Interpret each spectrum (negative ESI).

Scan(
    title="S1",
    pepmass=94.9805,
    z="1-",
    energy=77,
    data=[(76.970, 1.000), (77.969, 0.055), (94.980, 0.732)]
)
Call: No confident match or formula. It comes off at 7.9 min.

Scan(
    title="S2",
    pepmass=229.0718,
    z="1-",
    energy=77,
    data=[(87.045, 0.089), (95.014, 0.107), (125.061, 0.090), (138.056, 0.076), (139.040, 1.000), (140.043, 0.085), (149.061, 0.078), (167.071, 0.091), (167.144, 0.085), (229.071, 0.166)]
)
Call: Likely formula C10H14O6 ([M-H]-, ion C10H13O6-). Estimated probability 0.82. It comes off at 8.3 min.
Assigned peaks: 87.045: C4H7O2-; 95.014: C5H3O2-; 125.061: C7H9O2-; 139.040: C7H7O3- loss of C3H6O3; 149.061: C9H9O2- loss of CH4O4; 167.071: C9H11O3- loss of CH2O3; 229.071: C10H13O6- precursor

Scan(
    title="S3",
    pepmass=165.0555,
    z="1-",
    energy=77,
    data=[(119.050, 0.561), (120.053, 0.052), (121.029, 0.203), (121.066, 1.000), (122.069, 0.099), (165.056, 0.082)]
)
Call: Ion formula C9H9O3-; adduct and structure open. Estimated probability 1.00. It comes off at 8.0 min.
Assigned peaks: 119.050: C8H7O- loss of CH2O2; 121.029: C7H5O2- loss of C2H4O; 121.066: C8H9O- loss of CO2; 165.056: C9H9O3- precursor

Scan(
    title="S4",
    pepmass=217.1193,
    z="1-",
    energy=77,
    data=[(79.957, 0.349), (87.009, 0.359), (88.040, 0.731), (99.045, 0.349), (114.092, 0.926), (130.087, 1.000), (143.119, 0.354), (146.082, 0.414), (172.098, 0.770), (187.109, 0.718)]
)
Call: Ion formula C9H17N2O4-; adduct and structure open. Estimated probability 1.00. It comes off at 8.0 min.
Assigned peaks: 87.009: C3H3O3-; 88.040: C3H6NO2-; 99.045: C5H7O2-; 114.092: C6H12NO-; 130.087: C6H12NO2- loss of C3H5NO2; 143.119: C7H15N2O- loss of C2H2O3; 146.082: C6H12NO3- loss of C3H5NO; 172.098: C8H14NO3- loss of CH3NO; 187.109: C8H15N2O3- loss of CH2O

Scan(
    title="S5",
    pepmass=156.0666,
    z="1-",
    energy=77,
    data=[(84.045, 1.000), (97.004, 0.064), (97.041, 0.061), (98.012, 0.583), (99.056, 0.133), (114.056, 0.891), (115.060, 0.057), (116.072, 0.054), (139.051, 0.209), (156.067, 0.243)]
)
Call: Likely formula C7H11NO3 ([M-H]-, ion C7H10NO3-). Estimated probability 0.94. It comes off at 7.9 min.
Assigned peaks: 84.045: C4H6NO- loss of C3H4O2; 114.056: C5H8NO2- loss of C2H2O; 156.067: C7H10NO3- precursor
Candidates for C7H11NO3 [M-H]-, with the chance of each: N-acetylproline, CC(=O)N1CCCC1C(=O)O (0.14); something else (0.86)

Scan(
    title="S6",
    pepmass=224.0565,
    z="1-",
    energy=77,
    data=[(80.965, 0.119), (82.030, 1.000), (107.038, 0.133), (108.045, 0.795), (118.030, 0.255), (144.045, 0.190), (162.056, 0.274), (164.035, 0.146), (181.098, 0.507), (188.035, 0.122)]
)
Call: Ion formula C10H10NO5-; adduct and structure open. Estimated probability 0.99. It comes off at 7.9 min.
Assigned peaks: 82.030: C4H4NO-; 107.038: C6H5NO-•; 108.045: C6H6NO-; 118.030: C7H4NO-; 144.045: C9H6NO- loss of CH4O4; 162.056: C9H8NO2- loss of CH2O3; 164.035: C8H6NO3- loss of C2H4O2; 188.035: C10H6NO3- loss of 2 H2O

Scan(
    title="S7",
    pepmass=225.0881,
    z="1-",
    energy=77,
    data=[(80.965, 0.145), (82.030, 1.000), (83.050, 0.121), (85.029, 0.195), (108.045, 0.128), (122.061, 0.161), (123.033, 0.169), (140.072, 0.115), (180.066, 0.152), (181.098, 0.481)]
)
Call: Ion formula C10H13N2O4-; adduct and structure open. Estimated probability 1.00. It comes off at 7.8 min.
Assigned peaks: 82.030: C4H4NO-; 83.050: C5H7O-; 85.029: C4H5O2-; 108.045: C6H6NO-; 122.061: C7H8NO-; 123.033: C6H5NO2-•; 140.072: C7H10NO2- loss of C3H3NO2; 180.066: C9H10NO3- loss of CH3NO; 181.098: C9H13N2O2- loss of CO2

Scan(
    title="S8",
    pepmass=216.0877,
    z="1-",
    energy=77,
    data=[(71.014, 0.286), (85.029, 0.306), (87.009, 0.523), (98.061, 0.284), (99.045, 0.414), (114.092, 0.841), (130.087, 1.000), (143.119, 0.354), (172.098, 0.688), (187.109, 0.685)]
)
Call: Ion formula C9H14NO5-; adduct and structure open. Estimated probability 1.00. It comes off at 7.9 min.
Assigned peaks: 71.014: C3H3O2-; 85.029: C4H5O2-; 87.009: C3H3O3-; 98.061: C5H8NO-; 99.045: C5H7O2-; 114.092: C6H12NO-; 130.087: C6H12NO2- loss of C3H2O3; 172.098: C8H14NO3- loss of CO2

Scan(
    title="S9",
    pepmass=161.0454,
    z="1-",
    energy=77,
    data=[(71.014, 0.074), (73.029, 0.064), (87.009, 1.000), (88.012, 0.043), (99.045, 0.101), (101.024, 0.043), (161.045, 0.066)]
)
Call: Ion formula C6H9O5-; adduct and structure open. Estimated probability 1.00. It comes off at 8.0 min.
Assigned peaks: 71.014: C3H3O2- loss of C3H6O3; 73.029: C3H5O2- loss of C3H4O3; 87.009: C3H3O3- loss of C3H6O2; 99.045: C5H7O2- loss of CH2O3; 101.024: C4H5O3- loss of C2H4O2; 161.045: C6H9O5- precursor

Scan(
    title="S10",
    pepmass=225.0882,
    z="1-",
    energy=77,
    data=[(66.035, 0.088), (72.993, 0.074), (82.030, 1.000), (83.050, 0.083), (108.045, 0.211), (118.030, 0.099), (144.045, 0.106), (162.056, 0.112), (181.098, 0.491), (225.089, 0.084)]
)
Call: Ion formula C10H13N2O4-; adduct and structure open. Class: Carboxylic acids and derivatives. Estimated probability 1.00. It comes off at 8.3 min.
Assigned peaks: 66.035: C4H4N-; 72.993: C2HO3-; 82.030: C4H4NO-; 83.050: C5H7O-; 108.045: C6H6NO-; 118.030: C7H4NO-; 144.045: C9H6NO- loss of CH7NO3; 162.056: C9H8NO2- loss of CH5NO2; 181.098: C9H13N2O2- loss of CO2; 225.089: C10H13N2O4- precursor

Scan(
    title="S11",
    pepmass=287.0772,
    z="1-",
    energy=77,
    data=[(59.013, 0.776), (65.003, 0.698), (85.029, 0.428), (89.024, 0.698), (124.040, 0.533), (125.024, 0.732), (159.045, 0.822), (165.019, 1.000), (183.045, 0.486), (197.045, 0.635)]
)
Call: Ion formula C12H15O8-; adduct and structure open. Estimated probability 0.96. It comes off at 8.1 min.
Assigned peaks: 59.013: C2H3O2-; 65.003: C4HO-; 85.029: C4H5O2-; 89.024: C3H5O3-; 125.024: C6H5O3-; 159.045: C10H7O2-; 165.019: C8H5O4-; 197.045: C9H9O5- loss of C3H6O3

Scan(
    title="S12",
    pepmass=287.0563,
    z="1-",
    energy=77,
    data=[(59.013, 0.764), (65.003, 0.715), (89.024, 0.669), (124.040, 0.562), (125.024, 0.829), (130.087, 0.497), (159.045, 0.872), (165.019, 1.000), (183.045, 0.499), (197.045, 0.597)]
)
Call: Likely formula C15H12O6 ([M-H]-, ion C15H11O6-). Estimated probability 0.99. It comes off at 8.1 min.
Assigned peaks: 59.013: C2H3O2-; 65.003: C4HO-; 89.024: C3H5O3-; 125.024: C6H5O3-; 159.045: C10H7O2-; 165.019: C8H5O4-; 183.045: C12H7O2-

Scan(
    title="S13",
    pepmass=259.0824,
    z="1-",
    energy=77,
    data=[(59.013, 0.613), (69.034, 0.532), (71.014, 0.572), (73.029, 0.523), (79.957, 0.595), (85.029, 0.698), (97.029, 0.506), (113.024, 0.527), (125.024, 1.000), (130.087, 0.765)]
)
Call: Ion formula C11H15O7-; adduct and structure open. Estimated probability 0.95. It comes off at 8.6 min.
Assigned peaks: 59.013: C2H3O2-; 69.034: C4H5O-; 71.014: C3H3O2-; 73.029: C3H5O2-; 85.029: C4H5O2-; 97.029: C5H5O2-; 113.024: C5H5O3-; 125.024: C6H5O3-

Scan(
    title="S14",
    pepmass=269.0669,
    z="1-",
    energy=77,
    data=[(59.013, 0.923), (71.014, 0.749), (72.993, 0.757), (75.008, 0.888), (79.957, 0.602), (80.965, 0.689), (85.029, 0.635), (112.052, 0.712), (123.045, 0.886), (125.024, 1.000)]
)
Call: Ion formula C12H13O7-; adduct and structure open. Another ion of the same compound would help confirm this. Estimated probability 0.95. It comes off at 8.3 min.
Assigned peaks: 59.013: C2H3O2-; 71.014: C3H3O2-; 72.993: C2HO3-; 75.008: C2H3O3-; 85.029: C4H5O2-; 123.045: C7H7O2-; 125.024: C6H5O3-

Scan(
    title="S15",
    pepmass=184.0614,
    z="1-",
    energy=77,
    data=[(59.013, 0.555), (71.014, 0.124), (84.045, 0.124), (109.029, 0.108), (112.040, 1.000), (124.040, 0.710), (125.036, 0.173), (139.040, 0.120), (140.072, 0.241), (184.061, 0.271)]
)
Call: Ion formula C8H10NO4-; adduct and structure open. Estimated probability 1.00. It comes off at 8.5 min.
Assigned peaks: 59.013: C2H3O2-; 71.014: C3H3O2-; 84.045: C4H6NO-; 109.029: C6H5O2- loss of C2H5NO2; 112.040: C5H6NO2- loss of C3H4O2; 124.040: C6H6NO2- loss of C2H4O2; 139.040: C7H7O3- loss of CH3NO; 140.072: C7H10NO2- loss of CO2; 184.061: C8H10NO4- precursor

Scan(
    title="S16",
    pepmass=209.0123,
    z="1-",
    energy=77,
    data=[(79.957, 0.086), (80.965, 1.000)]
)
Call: Likely formula C6H10O6S ([M-H]-, ion C6H9O6S-). Estimated probability 0.99. It comes off at 8.1 min.
Assigned peaks: 80.965: HO3S-

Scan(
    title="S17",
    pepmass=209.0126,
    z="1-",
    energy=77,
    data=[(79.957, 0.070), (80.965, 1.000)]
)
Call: Likely formula C6H10O6S ([M-H]-, ion C6H9O6S-). Estimated probability 0.99. It comes off at 8.3 min.
Assigned peaks: 80.965: HO3S-

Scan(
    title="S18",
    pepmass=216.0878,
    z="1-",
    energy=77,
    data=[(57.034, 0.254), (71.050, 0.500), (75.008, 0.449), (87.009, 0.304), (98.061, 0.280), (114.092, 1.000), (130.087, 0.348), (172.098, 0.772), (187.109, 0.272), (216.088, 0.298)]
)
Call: Ion formula C9H14NO5-; adduct and structure open. Class: Carboxylic acids and derivatives. Estimated probability 1.00. It comes off at 8.5 min.
Assigned peaks: 57.034: C3H5O-; 71.050: C4H7O-; 75.008: C2H3O3-; 87.009: C3H3O3-; 98.061: C5H8NO-; 114.092: C6H12NO-; 130.087: C6H12NO2- loss of C3H2O3; 172.098: C8H14NO3- loss of CO2; 216.088: C9H14NO5- precursor

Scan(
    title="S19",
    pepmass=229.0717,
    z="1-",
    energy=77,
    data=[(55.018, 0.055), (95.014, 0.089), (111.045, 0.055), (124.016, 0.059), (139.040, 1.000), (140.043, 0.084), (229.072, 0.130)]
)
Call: Likely formula C10H14O6 ([M-H]-, ion C10H13O6-). Estimated probability 0.84. It comes off at 8.1 min.
Assigned peaks: 55.018: C3H3O-; 95.014: C5H3O2-; 111.045: C6H7O2-; 139.040: C7H7O3- loss of C3H6O3; 229.072: C10H13O6- precursor

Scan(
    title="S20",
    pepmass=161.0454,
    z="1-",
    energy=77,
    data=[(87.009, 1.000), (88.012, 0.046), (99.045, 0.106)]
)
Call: Ion formula C6H9O5-; adduct and structure open. Estimated probability 1.00. It comes off at 8.2 min.
Assigned peaks: 87.009: C3H3O3- loss of C3H6O2; 99.045: C5H7O2- loss of CH2O3

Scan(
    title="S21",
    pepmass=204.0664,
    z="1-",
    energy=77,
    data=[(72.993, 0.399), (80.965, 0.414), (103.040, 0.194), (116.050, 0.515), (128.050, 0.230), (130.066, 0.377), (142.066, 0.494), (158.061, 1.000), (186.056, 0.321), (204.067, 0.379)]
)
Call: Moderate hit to Indolelactic acid, O=C(O)C(O)Cc1c[nH]c2ccccc12; C11H11NO3 as [M-H]-. The formula is firmer than the structure. It comes off at 8.3 min.
Assigned peaks: 72.993: C2HO3-; 116.050: C8H6N- loss of C3H4O3; 128.050: C9H6N- loss of C2H4O3; 130.066: C9H8N- loss of C2H2O3; 142.066: C10H8N- loss of CH2O3; 158.061: C10H8NO- loss of CH2O2; 186.056: C11H8NO2- loss of H2O; 204.067: C11H10NO3- precursor

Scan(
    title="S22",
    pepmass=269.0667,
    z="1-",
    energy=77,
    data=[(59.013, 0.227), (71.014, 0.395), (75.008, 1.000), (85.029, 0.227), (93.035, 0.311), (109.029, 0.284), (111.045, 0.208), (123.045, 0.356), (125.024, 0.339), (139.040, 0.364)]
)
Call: Likely formula C12H14O7 ([M-H]-, ion C12H13O7-). Estimated probability 0.85. It comes off at 7.9 min.
Assigned peaks: 59.013: C2H3O2-; 71.014: C3H3O2-; 75.008: C2H3O3-; 85.029: C4H5O2-; 93.035: C6H5O-; 109.029: C6H5O2-; 111.045: C6H7O2-; 123.045: C7H7O2-; 125.024: C6H5O3-; 139.040: C7H7O3-

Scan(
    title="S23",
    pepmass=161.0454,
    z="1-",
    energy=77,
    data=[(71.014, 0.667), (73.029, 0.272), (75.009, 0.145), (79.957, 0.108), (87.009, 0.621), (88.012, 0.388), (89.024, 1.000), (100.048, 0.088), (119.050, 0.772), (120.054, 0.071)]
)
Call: Ion formula C6H9O5-; adduct and structure open. Estimated probability 0.99. It comes off at 8.6 min.
Assigned peaks: 71.014: C3H3O2- loss of C3H6O3; 73.029: C3H5O2- loss of C3H4O3; 75.009: C2H3O3- loss of C4H6O2; 87.009: C3H3O3- loss of C3H6O2; 89.024: C3H5O3- loss of C3H4O2

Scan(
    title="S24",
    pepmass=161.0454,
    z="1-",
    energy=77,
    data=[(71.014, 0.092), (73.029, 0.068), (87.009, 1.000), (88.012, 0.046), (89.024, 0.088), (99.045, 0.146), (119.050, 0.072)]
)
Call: Ion formula C6H9O5-; adduct and structure open. Estimated probability 1.00. It comes off at 8.6 min.
Assigned peaks: 71.014: C3H3O2- loss of C3H6O3; 73.029: C3H5O2- loss of C3H4O3; 87.009: C3H3O3- loss of C3H6O2; 89.024: C3H5O3- loss of C3H4O2; 99.045: C5H7O2- loss of CH2O3

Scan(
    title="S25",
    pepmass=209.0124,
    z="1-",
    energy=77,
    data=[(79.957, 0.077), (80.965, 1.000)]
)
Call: Likely formula C6H10O6S ([M-H]-, ion C6H9O6S-). Estimated probability 0.99. It comes off at 8.4 min.
Assigned peaks: 80.965: HO3S-

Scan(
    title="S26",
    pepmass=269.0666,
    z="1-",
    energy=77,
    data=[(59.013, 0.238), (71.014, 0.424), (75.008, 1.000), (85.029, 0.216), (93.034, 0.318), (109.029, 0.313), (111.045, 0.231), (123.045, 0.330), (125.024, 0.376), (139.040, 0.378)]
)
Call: Likely formula C12H14O7 ([M-H]-, ion C12H13O7-). Estimated probability 0.85. It comes off at 8.1 min.
Assigned peaks: 59.013: C2H3O2-; 71.014: C3H3O2-; 75.008: C2H3O3-; 85.029: C4H5O2-; 93.034: C6H5O-; 109.029: C6H5O2-; 111.045: C6H7O2-; 123.045: C7H7O2-; 125.024: C6H5O3-; 139.040: C7H7O3-

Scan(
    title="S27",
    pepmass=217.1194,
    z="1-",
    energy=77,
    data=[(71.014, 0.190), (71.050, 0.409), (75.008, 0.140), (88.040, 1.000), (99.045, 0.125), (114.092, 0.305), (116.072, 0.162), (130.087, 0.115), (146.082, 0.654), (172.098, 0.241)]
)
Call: Ion formula C9H17N2O4-; adduct and structure open. Class: Carboxylic acids and derivatives. Estimated probability 1.00. It comes off at 8.5 min.
Assigned peaks: 71.014: C3H3O2-; 71.050: C4H7O-; 75.008: C2H3O3-; 88.040: C3H6NO2-; 99.045: C5H7O2-; 114.092: C6H12NO-; 116.072: C5H10NO2-; 130.087: C6H12NO2- loss of C3H5NO2; 146.082: C6H12NO3- loss of C3H5NO; 172.098: C8H14NO3- loss of CH3NO

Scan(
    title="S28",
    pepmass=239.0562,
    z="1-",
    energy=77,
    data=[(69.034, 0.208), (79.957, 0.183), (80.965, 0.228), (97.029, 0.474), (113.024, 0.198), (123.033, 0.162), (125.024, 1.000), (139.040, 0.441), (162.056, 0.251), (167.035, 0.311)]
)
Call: Likely formula C11H12O6 ([M-H]-, ion C11H11O6-). Estimated probability 0.94. It comes off at 8.1 min.
Assigned peaks: 69.034: C4H5O-; 97.029: C5H5O2-; 113.024: C5H5O3-; 125.024: C6H5O3-; 139.040: C7H7O3-; 167.035: C8H7O4- loss of C3H4O2

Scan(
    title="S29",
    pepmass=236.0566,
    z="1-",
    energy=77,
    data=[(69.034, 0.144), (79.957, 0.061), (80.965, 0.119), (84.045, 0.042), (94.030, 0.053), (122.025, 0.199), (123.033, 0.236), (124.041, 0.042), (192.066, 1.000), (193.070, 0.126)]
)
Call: Likely formula C11H11NO5 ([M-H]-, ion C11H10NO5-). Estimated probability 0.91. It comes off at 8.4 min.
Assigned peaks: 69.034: C4H5O-; 84.045: C4H6NO-; 94.030: C5H4NO-; 122.025: C6H4NO2-; 123.033: C6H5NO2-•; 124.041: C6H6NO2-; 192.066: C10H10NO3- loss of CO2

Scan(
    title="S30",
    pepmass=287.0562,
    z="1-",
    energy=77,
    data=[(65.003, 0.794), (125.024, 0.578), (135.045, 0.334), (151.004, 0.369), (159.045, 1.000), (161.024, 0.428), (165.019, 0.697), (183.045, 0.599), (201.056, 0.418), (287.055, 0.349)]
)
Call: Likely formula C15H12O6 ([M-H]-, ion C15H11O6-). Estimated probability 0.99. It comes off at 7.9 min.
Assigned peaks: 65.003: C4HO-; 125.024: C6H5O3-; 135.045: C8H7O2-; 159.045: C10H7O2-; 161.024: C9H5O3-; 165.019: C8H5O4-; 183.045: C12H7O2-; 201.056: C12H9O3- loss of C3H2O3; 287.055: C15H11O6- precursor

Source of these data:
Organism listed for the study: Mus musculus
Instrument: Thermo Q Exactive Orbitrap
Run details: chromatography: HILIC; Merck SeQuant ZIC-pHILIC (150 x 2.1mm,5um); material: Feces
Dataset: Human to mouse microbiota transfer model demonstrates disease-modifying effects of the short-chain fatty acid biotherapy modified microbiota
